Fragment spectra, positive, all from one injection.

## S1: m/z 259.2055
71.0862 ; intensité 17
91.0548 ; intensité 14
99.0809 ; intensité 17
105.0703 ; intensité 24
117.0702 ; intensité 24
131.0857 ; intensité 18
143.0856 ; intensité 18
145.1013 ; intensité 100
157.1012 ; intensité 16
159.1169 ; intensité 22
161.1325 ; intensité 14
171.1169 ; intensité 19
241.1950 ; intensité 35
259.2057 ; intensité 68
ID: Ion formula C18H27O+; adduct and structure open. Likely class: Fatty Acyls. Retention time: 10.8 min.
Annotated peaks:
  259.2057 C18H27O+ precursor
  241.1950 C18H25+ (loss of H2O)
  171.1169 C13H15+ (loss of C5H12O)
  161.1325 C12H17+ (loss of C6H10O)
  159.1169 C12H15+
  157.1012 C12H13+
  145.1013 C11H13+
  143.0856 C11H11+
  131.0857 C10H11+
  117.0702 C9H9+
  105.0703 C8H9+
  99.0809 C6H11O+
  91.0548 C7H7+
  71.0862 C5H11+

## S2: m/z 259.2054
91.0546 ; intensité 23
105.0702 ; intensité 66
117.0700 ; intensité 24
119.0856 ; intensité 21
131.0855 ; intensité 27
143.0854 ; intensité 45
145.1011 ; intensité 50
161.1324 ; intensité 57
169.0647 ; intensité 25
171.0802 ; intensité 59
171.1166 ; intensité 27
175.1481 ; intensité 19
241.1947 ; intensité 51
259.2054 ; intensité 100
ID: Ion formula C18H27O+; adduct and structure open. Likely class: Fatty Acyls. Retention time: 11.2 min.
Annotated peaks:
  259.2054 C18H27O+ precursor
  241.1947 C18H25+ (loss of H2O)
  175.1481 C13H19+ (loss of C5H8O)
  171.1166 C13H15+ (loss of C5H12O)
  161.1324 C12H17+ (loss of C6H10O)
  145.1011 C11H13+
  143.0854 C11H11+
  131.0855 C10H11+
  119.0856 C9H11+
  117.0700 C9H9+
  105.0702 C8H9+
  91.0546 C7H7+

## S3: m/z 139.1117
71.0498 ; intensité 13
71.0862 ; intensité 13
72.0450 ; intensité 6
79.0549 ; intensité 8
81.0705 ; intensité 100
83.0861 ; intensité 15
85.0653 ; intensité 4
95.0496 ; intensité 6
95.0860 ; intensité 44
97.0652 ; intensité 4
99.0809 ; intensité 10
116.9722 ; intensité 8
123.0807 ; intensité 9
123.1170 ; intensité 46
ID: Ion formula C9H15O+; adduct and structure open. Retention time: 11.0 min.
Annotated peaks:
  123.0807 C8H11O+ (loss of CH4)
  99.0809 C6H11O+ (loss of C3H4)
  97.0652 C6H9O+ (loss of C3H6)
  95.0860 C7H11+ (loss of C2H4O)
  95.0496 C6H7O+ (loss of C3H8)
  85.0653 C5H9O+ (loss of C4H6)
  83.0861 C6H11+ (loss of C3H4O)
  81.0705 C6H9+ (loss of C3H6O)
  79.0549 C6H7+ (loss of C3H8O)
  71.0862 C5H11+ (loss of C4H4O)
  71.0498 C4H7O+ (loss of C5H8)

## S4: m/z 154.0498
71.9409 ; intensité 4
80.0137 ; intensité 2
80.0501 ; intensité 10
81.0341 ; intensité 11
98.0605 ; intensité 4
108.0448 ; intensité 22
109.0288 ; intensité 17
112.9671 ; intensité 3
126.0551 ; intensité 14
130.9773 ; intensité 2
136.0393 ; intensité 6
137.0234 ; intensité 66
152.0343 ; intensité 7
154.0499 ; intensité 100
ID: C7H8NO3+; most likely C7H7NO3 as [M+H]+. No structure assigned. Retention time: 10.9 min.
Annotated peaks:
  154.0499 C7H8NO3+ precursor
  137.0234 C7H5O3+ (loss of NH3)
  136.0393 C7H6NO2+ (loss of H2O)
  126.0551 C6H8NO2+ (loss of CO)
  109.0288 C6H5O2+ (loss of CH3NO)
  108.0448 C6H6NO+ (loss of CH2O2)
  98.0605 C5H8NO+ (loss of C2O2)
  81.0341 C5H5O+ (loss of C2H3NO2)
  80.0501 C5H6N+ (loss of C2H2O3)

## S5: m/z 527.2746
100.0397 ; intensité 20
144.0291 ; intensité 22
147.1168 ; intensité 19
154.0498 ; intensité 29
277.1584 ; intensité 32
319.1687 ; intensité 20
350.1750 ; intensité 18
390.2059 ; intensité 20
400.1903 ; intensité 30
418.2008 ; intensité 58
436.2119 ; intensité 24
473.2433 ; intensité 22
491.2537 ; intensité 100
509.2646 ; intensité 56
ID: C29H39N2O7+; most likely C29H38N2O7 as [M+H]+. No structure assigned. Retention time: 11.8 min.
Annotated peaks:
  509.2646 C29H37N2O6+ (loss of H2O)
  491.2537 C29H35N2O5+ (loss of 2 H2O)
  473.2433 C29H33N2O4+ (loss of 3 H2O)
  436.2119 C26H30NO5+ (loss of C3H9NO2)
  418.2008 C26H28NO4+
  400.1903 C26H26NO3+
  390.2059 C25H28NO3+
  350.1750 C22H24NO3+
  319.1687 C22H23O2+
  277.1584 C20H21O+
  154.0498 C7H8NO3+
  147.1168 C11H15+
  144.0291 C5H6NO4+
  100.0397 C4H6NO2+
Chance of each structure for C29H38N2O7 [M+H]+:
  10-epi-hydroxymaltophilin, CCC1CC2CC3C4CC=CC(=O)NCCC(O)C5NC(=O)C(=C(O)C=CC4CC(=O)C3C2(O)C1C)C5=O, p=0.18
  other, p=0.82

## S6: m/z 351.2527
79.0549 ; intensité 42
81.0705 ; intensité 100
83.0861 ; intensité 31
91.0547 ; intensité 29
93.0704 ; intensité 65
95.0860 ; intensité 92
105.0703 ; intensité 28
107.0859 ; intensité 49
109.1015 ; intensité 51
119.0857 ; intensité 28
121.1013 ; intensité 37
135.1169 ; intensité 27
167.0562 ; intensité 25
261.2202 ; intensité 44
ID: Ion formula C21H35O4+; adduct and structure open. Retention time: 10.9 min.
Annotated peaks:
  135.1169 C10H15+
  121.1013 C9H13+
  119.0857 C9H11+
  109.1015 C8H13+
  107.0859 C8H11+
  105.0703 C8H9+
  95.0860 C7H11+
  93.0704 C7H9+
  91.0547 C7H7+
  83.0861 C6H11+
  81.0705 C6H9+
  79.0549 C6H7+

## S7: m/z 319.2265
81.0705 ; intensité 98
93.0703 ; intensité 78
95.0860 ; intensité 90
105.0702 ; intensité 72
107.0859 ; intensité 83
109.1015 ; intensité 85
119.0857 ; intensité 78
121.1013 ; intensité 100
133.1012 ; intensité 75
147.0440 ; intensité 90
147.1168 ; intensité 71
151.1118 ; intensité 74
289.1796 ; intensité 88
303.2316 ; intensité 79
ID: C20H31O3+; most likely C20H30O3 as [M+H]+. No structure assigned. Retention time: 10.9 min.
Annotated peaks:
  289.1796 C18H25O3+ (loss of C2H6)
  151.1118 C10H15O+
  147.1168 C11H15+
  147.0440 C9H7O2+
  133.1012 C10H13+
  121.1013 C9H13+
  119.0857 C9H11+
  109.1015 C8H13+
  107.0859 C8H11+
  105.0702 C8H9+
  95.0860 C7H11+
  93.0703 C7H9+
  81.0705 C6H9+
Chance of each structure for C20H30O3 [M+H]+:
  Steviol, C=C1CC23CCC4C(C)(C(=O)O)CCCC4(C)C2CCC1(O)C3, p=0.46
  3beta-Hydroxykaur-16-en-19-oic acid, C=C1CC23CCC4C(C)(CCC(O)C4(C)C(=O)O)C2CCC1C3, p=0.05
  other, p=0.49

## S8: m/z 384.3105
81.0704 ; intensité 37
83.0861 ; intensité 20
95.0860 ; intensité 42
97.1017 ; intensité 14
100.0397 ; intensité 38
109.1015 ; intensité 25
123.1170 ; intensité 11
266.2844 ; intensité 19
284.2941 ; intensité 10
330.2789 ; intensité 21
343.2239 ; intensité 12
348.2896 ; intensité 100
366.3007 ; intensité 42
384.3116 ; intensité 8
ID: Ion formula C22H42NO4+; adduct and structure open. Likely class: Fatty Acyls. Retention time: 12.2 min.
Annotated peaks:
  384.3116 C22H42NO4+ precursor
  366.3007 C22H40NO3+ (loss of H2O)
  348.2896 C22H38NO2+ (loss of 2 H2O)
  330.2789 C22H36NO+ (loss of 3 H2O)
  266.2844 C18H36N+
  123.1170 C9H15+
  109.1015 C8H13+
  100.0397 C4H6NO2+
  97.1017 C7H13+
  95.0860 C7H11+
  83.0861 C6H11+
  81.0704 C6H9+

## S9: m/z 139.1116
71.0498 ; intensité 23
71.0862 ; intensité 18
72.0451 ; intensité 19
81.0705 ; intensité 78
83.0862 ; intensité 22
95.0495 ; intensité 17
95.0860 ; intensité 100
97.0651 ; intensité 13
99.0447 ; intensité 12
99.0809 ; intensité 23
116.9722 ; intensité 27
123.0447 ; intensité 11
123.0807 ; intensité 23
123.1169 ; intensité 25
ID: Ion formula C9H15O+; adduct and structure open. Retention time: 11.7 min.
Annotated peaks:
  123.0807 C8H11O+ (loss of CH4)
  99.0809 C6H11O+ (loss of C3H4)
  97.0651 C6H9O+ (loss of C3H6)
  95.0860 C7H11+ (loss of C2H4O)
  95.0495 C6H7O+ (loss of C3H8)
  83.0862 C6H11+ (loss of C3H4O)
  81.0705 C6H9+ (loss of C3H6O)
  71.0862 C5H11+ (loss of C4H4O)
  71.0498 C4H7O+ (loss of C5H8)

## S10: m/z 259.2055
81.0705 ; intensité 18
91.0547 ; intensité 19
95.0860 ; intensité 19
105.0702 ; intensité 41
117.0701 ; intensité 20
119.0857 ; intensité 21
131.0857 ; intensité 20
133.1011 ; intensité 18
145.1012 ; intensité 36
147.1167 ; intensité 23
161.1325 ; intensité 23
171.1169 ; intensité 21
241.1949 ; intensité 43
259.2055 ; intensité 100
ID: Ion formula C18H27O+; adduct and structure open. Likely class: Fatty Acyls. Retention time: 12.0 min.
Annotated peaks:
  259.2055 C18H27O+ precursor
  241.1949 C18H25+ (loss of H2O)
  171.1169 C13H15+ (loss of C5H12O)
  161.1325 C12H17+ (loss of C6H10O)
  147.1167 C11H15+
  145.1012 C11H13+
  133.1011 C10H13+
  131.0857 C10H11+
  119.0857 C9H11+
  117.0701 C9H9+
  105.0702 C8H9+
  95.0860 C7H11+
  91.0547 C7H7+
  81.0705 C6H9+

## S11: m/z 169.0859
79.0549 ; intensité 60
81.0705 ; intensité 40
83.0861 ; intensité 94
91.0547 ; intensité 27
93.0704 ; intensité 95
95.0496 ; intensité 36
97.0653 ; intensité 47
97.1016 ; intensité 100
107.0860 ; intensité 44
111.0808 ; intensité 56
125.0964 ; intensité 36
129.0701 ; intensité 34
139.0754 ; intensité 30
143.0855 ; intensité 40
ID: Ion formula C9H13O3+; adduct and structure open. Retention time: 12.0 min.
Annotated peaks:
  139.0754 C8H11O2+ (loss of CH2O)
  125.0964 C8H13O+ (loss of CO2)
  111.0808 C7H11O+ (loss of C2H2O2)
  107.0860 C8H11+ (loss of CH2O3)
  97.1016 C7H13+ (loss of C2O3)
  97.0653 C6H9O+ (loss of C3H4O2)
  95.0496 C6H7O+ (loss of C3H6O2)
  93.0704 C7H9+ (loss of C2H4O3)
  91.0547 C7H7+ (loss of C2H6O3)
  83.0861 C6H11+ (loss of C3H2O3)
  81.0705 C6H9+ (loss of C3H4O3)
  79.0549 C6H7+ (loss of C3H6O3)

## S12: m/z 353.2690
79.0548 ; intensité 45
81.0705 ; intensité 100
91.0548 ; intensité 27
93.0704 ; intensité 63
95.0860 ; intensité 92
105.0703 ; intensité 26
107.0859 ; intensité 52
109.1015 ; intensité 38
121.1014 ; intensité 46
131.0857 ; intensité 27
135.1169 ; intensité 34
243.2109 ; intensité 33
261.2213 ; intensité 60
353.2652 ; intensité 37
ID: [M+H]+ of MG 18:3, C21H36O4. Retention time: 10.8 min.
Annotated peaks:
  353.2652 C21H37O4+ precursor
  261.2213 C18H29O+ (loss of C3H8O3)
  243.2109 C18H27+
  135.1169 C10H15+
  131.0857 C10H11+
  121.1014 C9H13+
  109.1015 C8H13+
  107.0859 C8H11+
  105.0703 C8H9+
  95.0860 C7H11+
  93.0704 C7H9+
  91.0548 C7H7+
  81.0705 C6H9+
  79.0548 C6H7+

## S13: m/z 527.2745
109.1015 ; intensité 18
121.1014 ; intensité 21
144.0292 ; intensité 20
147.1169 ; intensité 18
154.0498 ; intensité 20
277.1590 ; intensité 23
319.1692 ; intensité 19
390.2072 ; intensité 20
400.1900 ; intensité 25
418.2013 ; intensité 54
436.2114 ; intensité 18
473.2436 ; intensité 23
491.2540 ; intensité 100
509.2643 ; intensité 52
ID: C29H39N2O7+; most likely C29H38N2O7 as [M+H]+. No structure assigned. Retention time: 12.0 min.
Annotated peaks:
  509.2643 C29H37N2O6+ (loss of H2O)
  491.2540 C29H35N2O5+ (loss of 2 H2O)
  473.2436 C29H33N2O4+ (loss of 3 H2O)
  436.2114 C26H30NO5+ (loss of C3H9NO2)
  418.2013 C26H28NO4+
  400.1900 C26H26NO3+
  390.2072 C25H28NO3+
  319.1692 C22H23O2+
  277.1590 C20H21O+
  154.0498 C7H8NO3+
  147.1169 C11H15+
  144.0292 C5H6NO4+
  121.1014 C9H13+
  109.1015 C8H13+
Chance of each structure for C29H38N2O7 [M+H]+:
  10-epi-hydroxymaltophilin, CCC1CC2CC3C4CC=CC(=O)NCCC(O)C5NC(=O)C(=C(O)C=CC4CC(=O)C3C2(O)C1C)C5=O, p=0.18
  other, p=0.82

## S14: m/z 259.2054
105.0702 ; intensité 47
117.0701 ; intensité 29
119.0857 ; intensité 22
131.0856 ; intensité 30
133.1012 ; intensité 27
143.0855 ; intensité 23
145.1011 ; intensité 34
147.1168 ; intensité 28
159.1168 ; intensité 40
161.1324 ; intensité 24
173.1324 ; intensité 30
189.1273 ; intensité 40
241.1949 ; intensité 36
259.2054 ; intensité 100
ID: Ion formula C18H27O+; adduct and structure open. Likely class: Fatty Acyls. Retention time: 12.4 min.
Annotated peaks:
  259.2054 C18H27O+ precursor
  241.1949 C18H25+ (loss of H2O)
  189.1273 C13H17O+ (loss of C5H10)
  173.1324 C13H17+ (loss of C5H10O)
  161.1324 C12H17+ (loss of C6H10O)
  159.1168 C12H15+
  147.1168 C11H15+
  145.1011 C11H13+
  143.0855 C11H11+
  133.1012 C10H13+
  131.0856 C10H11+
  119.0857 C9H11+
  117.0701 C9H9+
  105.0702 C8H9+

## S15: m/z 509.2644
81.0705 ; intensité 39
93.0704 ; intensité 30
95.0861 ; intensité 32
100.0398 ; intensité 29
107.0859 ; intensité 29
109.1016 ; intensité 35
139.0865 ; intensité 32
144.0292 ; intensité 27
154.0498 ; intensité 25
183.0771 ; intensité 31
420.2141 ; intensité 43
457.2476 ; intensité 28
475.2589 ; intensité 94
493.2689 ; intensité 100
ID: [M+H]+ of C29H36N2O6; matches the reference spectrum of CC(=O)C1C(C)CC2C1C=CC1C3CC=CC(=O)NCCC(O)c4[nH]c(O)c(c4O)C(=O)C=CC3CC12. Retention time: 12.5 min.
Annotated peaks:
  183.0771 C8H11N2O3+
  154.0498 C7H8NO3+
  144.0292 C5H6NO4+
  139.0865 C7H11N2O+
  109.1016 C8H13+
  107.0859 C8H11+
  100.0398 C4H6NO2+
  95.0861 C7H11+
  93.0704 C7H9+
  81.0705 C6H9+

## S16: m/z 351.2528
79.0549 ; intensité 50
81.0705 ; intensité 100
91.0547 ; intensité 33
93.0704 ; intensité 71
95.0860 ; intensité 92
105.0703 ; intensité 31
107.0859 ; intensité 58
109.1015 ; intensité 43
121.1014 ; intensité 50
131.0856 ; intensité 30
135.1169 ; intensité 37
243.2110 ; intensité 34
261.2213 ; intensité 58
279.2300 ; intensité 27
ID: Ion formula C21H35O4+; adduct and structure open. Retention time: 10.8 min.
Annotated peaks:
  261.2213 C18H29O+ (loss of C3H6O3)
  243.2110 C18H27+
  135.1169 C10H15+
  131.0856 C10H11+
  121.1014 C9H13+
  109.1015 C8H13+
  107.0859 C8H11+
  105.0703 C8H9+
  95.0860 C7H11+
  93.0704 C7H9+
  91.0547 C7H7+
  81.0705 C6H9+
  79.0549 C6H7+

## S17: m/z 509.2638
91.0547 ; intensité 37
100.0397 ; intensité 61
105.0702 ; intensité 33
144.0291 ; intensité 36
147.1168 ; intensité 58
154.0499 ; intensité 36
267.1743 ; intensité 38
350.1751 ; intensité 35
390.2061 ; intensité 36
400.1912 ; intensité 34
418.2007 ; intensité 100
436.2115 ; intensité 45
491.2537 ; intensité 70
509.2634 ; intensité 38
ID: Ion formula C29H37N2O6+; adduct and structure open. Retention time: 12.5 min.
Annotated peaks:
  509.2634 C29H37N2O6+ precursor
  491.2537 C29H35N2O5+ (loss of H2O)
  436.2115 C26H30NO5+ (loss of C3H7NO)
  418.2007 C26H28NO4+ (loss of C3H9NO2)
  400.1912 C26H26NO3+
  390.2061 C25H28NO3+
  350.1751 C22H24NO3+
  267.1743 C19H23O+
  154.0499 C7H8NO3+
  147.1168 C11H15+
  144.0291 C5H6NO4+
  105.0702 C8H9+
  100.0397 C4H6NO2+
  91.0547 C7H7+

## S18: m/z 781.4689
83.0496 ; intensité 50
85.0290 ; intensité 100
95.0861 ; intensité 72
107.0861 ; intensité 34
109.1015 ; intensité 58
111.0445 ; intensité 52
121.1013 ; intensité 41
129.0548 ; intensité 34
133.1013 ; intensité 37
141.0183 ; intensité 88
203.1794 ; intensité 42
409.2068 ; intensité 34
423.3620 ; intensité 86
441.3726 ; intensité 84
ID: C42H69O13+; most likely C42H68O13 as [M+H]+. No structure assigned. Retention time: 12.5 min.
Annotated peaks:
  441.3726 C30H49O2+
  423.3620 C30H47O+
  409.2068 C18H33O10+
  203.1794 C15H23+
  141.0183 C6H5O4+
  133.1013 C10H13+
  129.0548 C6H9O3+
  121.1013 C9H13+
  111.0445 C6H7O2+
  109.1015 C8H13+
  107.0861 C8H11+
  95.0861 C7H11+
  85.0290 C4H5O2+
  83.0496 C5H7O+

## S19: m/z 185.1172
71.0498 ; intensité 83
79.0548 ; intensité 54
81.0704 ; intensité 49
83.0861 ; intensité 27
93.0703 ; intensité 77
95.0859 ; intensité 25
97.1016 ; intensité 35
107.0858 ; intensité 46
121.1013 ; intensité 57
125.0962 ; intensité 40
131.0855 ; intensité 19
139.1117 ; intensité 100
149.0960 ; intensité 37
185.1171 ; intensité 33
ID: C10H17O3+; most likely C10H16O3 as [M+H]+. No structure assigned. Retention time: 12.2 min.
Annotated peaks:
  185.1171 C10H17O3+ precursor
  149.0960 C10H13O+ (loss of 2 H2O)
  139.1117 C9H15O+ (loss of CH2O2)
  131.0855 C10H11+ (loss of 3 H2O)
  125.0962 C8H13O+ (loss of C2H4O2)
  121.1013 C9H13+ (loss of CH2O2 + H2O)
  107.0858 C8H11+ (loss of C2H6O3)
  97.1016 C7H13+ (loss of C3H4O3)
  95.0859 C7H11+ (loss of C3H6O3)
  93.0703 C7H9+ (loss of C3H8O3)
  83.0861 C6H11+
  81.0704 C6H9+
  79.0548 C6H7+
  71.0498 C4H7O+

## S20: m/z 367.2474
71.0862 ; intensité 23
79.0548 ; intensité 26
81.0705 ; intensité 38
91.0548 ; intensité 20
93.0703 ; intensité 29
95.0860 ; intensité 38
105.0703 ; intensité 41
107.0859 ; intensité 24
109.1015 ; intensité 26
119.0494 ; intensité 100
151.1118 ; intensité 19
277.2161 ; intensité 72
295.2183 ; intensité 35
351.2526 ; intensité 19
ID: Ion formula C21H35O5+; adduct and structure open. Retention time: 11.1 min.
Annotated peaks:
  277.2161 C18H29O2+ (loss of C3H6O3)
  151.1118 C10H15O+
  119.0494 C8H7O+
  109.1015 C8H13+
  107.0859 C8H11+
  105.0703 C8H9+
  95.0860 C7H11+
  93.0703 C7H9+
  91.0548 C7H7+
  81.0705 C6H9+
  79.0548 C6H7+
  71.0862 C5H11+

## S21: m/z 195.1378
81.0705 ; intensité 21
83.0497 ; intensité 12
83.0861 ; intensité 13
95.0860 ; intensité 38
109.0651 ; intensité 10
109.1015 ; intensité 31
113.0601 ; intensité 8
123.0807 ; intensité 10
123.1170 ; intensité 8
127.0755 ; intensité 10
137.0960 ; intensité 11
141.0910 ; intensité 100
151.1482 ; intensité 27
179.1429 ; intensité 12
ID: Ion formula C12H19O2+; adduct and structure open. Retention time: 11.7 min.
Annotated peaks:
  151.1482 C11H19+ (loss of CO2)
  141.0910 C8H13O2+ (loss of C4H6)
  137.0960 C9H13O+ (loss of C3H6O)
  127.0755 C7H11O2+ (loss of C5H8)
  123.1170 C9H15+ (loss of C3H4O2)
  123.0807 C8H11O+ (loss of C4H8O)
  113.0601 C6H9O2+ (loss of C6H10)
  109.1015 C8H13+ (loss of C4H6O2)
  109.0651 C7H9O+ (loss of C5H10O)
  95.0860 C7H11+
  83.0861 C6H11+
  83.0497 C5H7O+
  81.0705 C6H9+

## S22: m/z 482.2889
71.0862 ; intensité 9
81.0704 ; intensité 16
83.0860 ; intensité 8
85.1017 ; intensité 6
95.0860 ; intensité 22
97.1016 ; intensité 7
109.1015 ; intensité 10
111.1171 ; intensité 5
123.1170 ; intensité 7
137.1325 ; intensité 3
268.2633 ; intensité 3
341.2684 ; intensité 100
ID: Ion formula C22H45NO8P+; adduct and structure open. Likely class: Glycerophospholipids. Retention time: 12.4 min.
Annotated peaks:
  341.2684 C20H37O4+
  123.1170 C9H15+
  111.1171 C8H15+
  109.1015 C8H13+
  97.1016 C7H13+
  95.0860 C7H11+
  85.1017 C6H13+
  83.0860 C6H11+
  81.0704 C6H9+
  71.0862 C5H11+

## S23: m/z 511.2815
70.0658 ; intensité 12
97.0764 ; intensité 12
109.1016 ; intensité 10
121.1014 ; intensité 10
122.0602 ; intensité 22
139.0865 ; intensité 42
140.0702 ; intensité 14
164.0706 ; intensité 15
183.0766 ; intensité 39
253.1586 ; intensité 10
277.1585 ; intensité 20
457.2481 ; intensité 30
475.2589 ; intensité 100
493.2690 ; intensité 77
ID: C29H39N2O6+; most likely C29H38N2O6 as [M+H]+. No structure assigned. Retention time: 11.6 min.
Annotated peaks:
  493.2690 C29H37N2O5+ (loss of H2O)
  475.2589 C29H35N2O4+ (loss of 2 H2O)
  457.2481 C29H33N2O3+ (loss of 3 H2O)
  277.1585 C20H21O+
  253.1586 C18H21O+
  183.0766 C8H11N2O3+
  164.0706 C9H10NO2+
  140.0702 C7H10NO2+
  139.0865 C7H11N2O+
  122.0602 C7H8NO+
  121.1014 C9H13+
  109.1016 C8H13+
  97.0764 C5H9N2+
  70.0658 C4H8N+

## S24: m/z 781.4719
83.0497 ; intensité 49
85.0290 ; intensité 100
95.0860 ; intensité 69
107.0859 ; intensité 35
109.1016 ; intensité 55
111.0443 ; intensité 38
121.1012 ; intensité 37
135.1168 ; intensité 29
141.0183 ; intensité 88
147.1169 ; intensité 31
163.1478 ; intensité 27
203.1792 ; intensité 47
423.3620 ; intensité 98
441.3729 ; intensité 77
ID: C42H69O13+; most likely C42H68O13 as [M+H]+. No structure assigned. Retention time: 12.5 min.
Annotated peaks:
  441.3729 C30H49O2+
  423.3620 C30H47O+
  203.1792 C15H23+
  163.1478 C12H19+
  147.1169 C11H15+
  141.0183 C6H5O4+
  135.1168 C10H15+
  121.1012 C9H13+
  111.0443 C6H7O2+
  109.1016 C8H13+
  107.0859 C8H11+
  95.0860 C7H11+
  85.0290 C4H5O2+
  83.0497 C5H7O+

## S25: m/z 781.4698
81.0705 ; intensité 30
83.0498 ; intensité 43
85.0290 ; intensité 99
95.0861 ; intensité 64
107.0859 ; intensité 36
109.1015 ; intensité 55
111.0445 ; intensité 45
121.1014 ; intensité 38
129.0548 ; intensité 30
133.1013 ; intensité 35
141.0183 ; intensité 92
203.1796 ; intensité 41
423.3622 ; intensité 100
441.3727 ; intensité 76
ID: C42H69O13+; most likely C42H68O13 as [M+H]+. No structure assigned. Retention time: 12.6 min.
Annotated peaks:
  441.3727 C30H49O2+
  423.3622 C30H47O+
  203.1796 C15H23+
  141.0183 C6H5O4+
  133.1013 C10H13+
  129.0548 C6H9O3+
  121.1014 C9H13+
  111.0445 C6H7O2+
  109.1015 C8H13+
  107.0859 C8H11+
  95.0861 C7H11+
  85.0290 C4H5O2+
  83.0498 C5H7O+
  81.0705 C6H9+

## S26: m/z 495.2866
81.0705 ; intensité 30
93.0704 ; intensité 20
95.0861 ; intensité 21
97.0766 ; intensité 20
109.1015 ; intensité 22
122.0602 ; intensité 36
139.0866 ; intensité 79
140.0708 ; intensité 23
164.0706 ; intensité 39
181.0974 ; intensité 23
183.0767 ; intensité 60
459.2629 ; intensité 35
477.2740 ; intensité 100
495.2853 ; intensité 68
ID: [M+H]+ of C29H38N2O5; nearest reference CCC1C(C)CC2C3CC4=CCC(=O)c5c(O)[nH]c(c5O)CCCNC(=O)C=CCC4C3C3OC3C12, or a close isomer. Retention time: 12.9 min.
Annotated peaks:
  495.2853 C29H39N2O5+ precursor
  477.2740 C29H37N2O4+ (loss of H2O)
  183.0767 C8H11N2O3+
  181.0974 C9H13N2O2+
  164.0706 C9H10NO2+
  140.0708 C7H10NO2+
  139.0866 C7H11N2O+
  122.0602 C7H8NO+
  109.1015 C8H13+
  97.0766 C5H9N2+
  95.0861 C7H11+
  93.0704 C7H9+
  81.0705 C6H9+

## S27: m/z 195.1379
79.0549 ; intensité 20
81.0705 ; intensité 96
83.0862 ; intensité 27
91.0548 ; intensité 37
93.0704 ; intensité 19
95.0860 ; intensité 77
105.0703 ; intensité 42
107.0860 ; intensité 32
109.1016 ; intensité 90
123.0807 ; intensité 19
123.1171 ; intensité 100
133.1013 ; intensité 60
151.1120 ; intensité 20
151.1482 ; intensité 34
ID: Ion formula C12H19O2+; adduct and structure open. Retention time: 11.3 min.
Annotated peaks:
  151.1482 C11H19+ (loss of CO2)
  151.1120 C10H15O+ (loss of C2H4O)
  133.1013 C10H13+ (loss of C2H6O2)
  123.1171 C9H15+ (loss of C3H4O2)
  123.0807 C8H11O+ (loss of C4H8O)
  109.1016 C8H13+ (loss of C4H6O2)
  107.0860 C8H11+ (loss of C4H8O2)
  105.0703 C8H9+ (loss of C4H10O2)
  95.0860 C7H11+
  93.0704 C7H9+
  91.0548 C7H7+
  83.0862 C6H11+
  81.0705 C6H9+
  79.0549 C6H7+

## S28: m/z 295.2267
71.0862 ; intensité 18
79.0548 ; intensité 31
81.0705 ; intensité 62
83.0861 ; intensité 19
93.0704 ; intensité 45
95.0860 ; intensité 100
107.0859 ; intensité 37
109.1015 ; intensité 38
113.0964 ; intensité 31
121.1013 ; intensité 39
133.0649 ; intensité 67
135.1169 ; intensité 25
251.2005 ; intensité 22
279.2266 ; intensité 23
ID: C18H31O3+; most likely C18H30O3 as [M+H]+. No structure assigned. Retention time: 11.1 min.
Annotated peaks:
  251.2005 C16H27O2+ (loss of C2H4O)
  135.1169 C10H15+
  133.0649 C9H9O+
  121.1013 C9H13+
  113.0964 C7H13O+
  109.1015 C8H13+
  107.0859 C8H11+
  95.0860 C7H11+
  93.0704 C7H9+
  83.0861 C6H11+
  81.0705 C6H9+
  79.0548 C6H7+
  71.0862 C5H11+

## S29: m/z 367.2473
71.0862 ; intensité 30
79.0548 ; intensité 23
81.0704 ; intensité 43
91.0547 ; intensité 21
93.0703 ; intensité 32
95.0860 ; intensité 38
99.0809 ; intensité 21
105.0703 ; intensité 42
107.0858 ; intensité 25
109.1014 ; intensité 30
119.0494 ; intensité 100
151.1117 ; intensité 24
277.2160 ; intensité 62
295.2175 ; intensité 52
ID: Ion formula C21H35O5+; adduct and structure open. Retention time: 11.1 min.
Annotated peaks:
  277.2160 C18H29O2+ (loss of C3H6O3)
  151.1117 C10H15O+
  119.0494 C8H7O+
  109.1014 C8H13+
  107.0858 C8H11+
  105.0703 C8H9+
  99.0809 C6H11O+
  95.0860 C7H11+
  93.0703 C7H9+
  91.0547 C7H7+
  81.0704 C6H9+
  79.0548 C6H7+
  71.0862 C5H11+

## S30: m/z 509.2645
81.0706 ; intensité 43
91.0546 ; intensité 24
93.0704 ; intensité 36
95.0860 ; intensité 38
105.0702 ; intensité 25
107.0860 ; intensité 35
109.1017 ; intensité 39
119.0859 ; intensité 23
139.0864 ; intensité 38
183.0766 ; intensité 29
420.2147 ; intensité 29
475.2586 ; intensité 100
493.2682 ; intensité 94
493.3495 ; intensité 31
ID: C29H36N2O6, [M+H]+, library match (level 2). SMILES CC(=O)C1C(C)CC2C1C=CC1C3CC=CC(=O)NCCC(O)c4[nH]c(O)c(c4O)C(=O)C=CC3CC12. Retention time: 12.7 min.
Annotated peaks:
  183.0766 C8H11N2O3+
  139.0864 C7H11N2O+
  119.0859 C9H11+
  109.1017 C8H13+
  107.0860 C8H11+
  105.0702 C8H9+
  95.0860 C7H11+
  93.0704 C7H9+
  91.0546 C7H7+
  81.0706 C6H9+

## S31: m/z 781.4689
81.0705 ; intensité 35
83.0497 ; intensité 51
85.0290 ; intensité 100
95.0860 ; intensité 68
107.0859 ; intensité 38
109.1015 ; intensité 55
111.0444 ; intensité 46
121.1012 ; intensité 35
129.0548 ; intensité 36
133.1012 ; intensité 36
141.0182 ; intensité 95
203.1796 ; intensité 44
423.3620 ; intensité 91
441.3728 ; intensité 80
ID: C42H69O13+; most likely C42H68O13 as [M+H]+. No structure assigned. Retention time: 12.5 min.
Annotated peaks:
  441.3728 C30H49O2+
  423.3620 C30H47O+
  203.1796 C15H23+
  141.0182 C6H5O4+
  133.1012 C10H13+
  129.0548 C6H9O3+
  121.1012 C9H13+
  111.0444 C6H7O2+
  109.1015 C8H13+
  107.0859 C8H11+
  95.0860 C7H11+
  85.0290 C4H5O2+
  83.0497 C5H7O+
  81.0705 C6H9+

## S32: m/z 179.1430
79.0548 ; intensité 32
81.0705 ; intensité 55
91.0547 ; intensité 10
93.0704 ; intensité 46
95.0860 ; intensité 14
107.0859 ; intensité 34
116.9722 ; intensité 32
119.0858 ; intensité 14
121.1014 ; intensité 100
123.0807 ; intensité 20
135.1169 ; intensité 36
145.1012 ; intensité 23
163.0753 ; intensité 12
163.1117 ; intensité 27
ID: Ion formula C12H19O+; adduct and structure open. Retention time: 10.8 min.
Annotated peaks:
  163.1117 C11H15O+ (loss of CH4)
  145.1012 C11H13+ (loss of CH6O)
  135.1169 C10H15+ (loss of C2H4O)
  123.0807 C8H11O+ (loss of C4H8)
  121.1014 C9H13+ (loss of C3H6O)
  119.0858 C9H11+ (loss of C3H8O)
  107.0859 C8H11+ (loss of C4H8O)
  95.0860 C7H11+ (loss of C5H8O)
  93.0704 C7H9+ (loss of C5H10O)
  91.0547 C7H7+ (loss of C5H12O)
  81.0705 C6H9+ (loss of C6H10O)
  79.0548 C6H7+

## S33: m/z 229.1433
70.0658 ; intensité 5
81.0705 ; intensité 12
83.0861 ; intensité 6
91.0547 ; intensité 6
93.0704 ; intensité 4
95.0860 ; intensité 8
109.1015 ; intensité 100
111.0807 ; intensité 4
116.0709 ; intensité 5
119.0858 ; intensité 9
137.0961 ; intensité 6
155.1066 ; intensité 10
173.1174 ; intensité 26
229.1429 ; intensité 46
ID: C12H21O4+; most likely C12H20O4 as [M+H]+. No structure assigned. Retention time: 11.2 min.
Annotated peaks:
  229.1429 C12H21O4+ precursor
  173.1174 C9H17O3+ (loss of C3H4O)
  155.1066 C9H15O2+ (loss of C3H6O2)
  137.0961 C9H13O+ (loss of C3H8O3)
  119.0858 C9H11+
  109.1015 C8H13+
  95.0860 C7H11+
  91.0547 C7H7+
  83.0861 C6H11+
  81.0705 C6H9+

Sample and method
Organism or sample type: Streptomyces clavuligerus
Mass spectrometer: Q Exactive
Extract: methanol
Genotype: nocE overexpression
Project: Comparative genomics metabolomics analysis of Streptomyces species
Keywords: Clavulanic acid, Streptomyces, Microbial metabolomics
